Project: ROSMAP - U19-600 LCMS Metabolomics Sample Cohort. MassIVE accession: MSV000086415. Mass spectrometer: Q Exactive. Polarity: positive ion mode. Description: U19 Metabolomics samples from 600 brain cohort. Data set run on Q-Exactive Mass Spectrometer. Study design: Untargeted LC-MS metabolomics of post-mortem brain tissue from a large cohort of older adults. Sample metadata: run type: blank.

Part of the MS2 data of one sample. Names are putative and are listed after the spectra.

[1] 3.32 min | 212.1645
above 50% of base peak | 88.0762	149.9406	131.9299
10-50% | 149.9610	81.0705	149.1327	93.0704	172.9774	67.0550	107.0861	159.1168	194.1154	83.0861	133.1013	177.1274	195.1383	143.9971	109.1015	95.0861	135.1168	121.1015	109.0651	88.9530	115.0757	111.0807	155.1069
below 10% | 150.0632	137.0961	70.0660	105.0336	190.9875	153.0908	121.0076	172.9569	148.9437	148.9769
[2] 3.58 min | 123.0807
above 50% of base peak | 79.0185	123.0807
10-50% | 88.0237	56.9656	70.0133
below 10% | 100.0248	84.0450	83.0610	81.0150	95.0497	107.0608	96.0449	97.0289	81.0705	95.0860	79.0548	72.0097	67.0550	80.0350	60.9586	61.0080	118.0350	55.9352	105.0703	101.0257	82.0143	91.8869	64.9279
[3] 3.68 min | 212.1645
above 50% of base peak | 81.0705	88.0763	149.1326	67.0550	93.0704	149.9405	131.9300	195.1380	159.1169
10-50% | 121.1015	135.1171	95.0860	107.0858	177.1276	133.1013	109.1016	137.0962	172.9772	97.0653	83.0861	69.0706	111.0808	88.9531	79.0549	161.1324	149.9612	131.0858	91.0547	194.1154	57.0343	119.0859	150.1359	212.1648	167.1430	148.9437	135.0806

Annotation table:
1 (212.1645): The ion is C12H22NO2+. (p = 0.99)
2 (123.0807): Likely formula C8H10O ([M+H]+, ion C8H11O+). (p = 0.99)
3 (212.1645): The ion is C12H22NO2+. (p = 1.00)
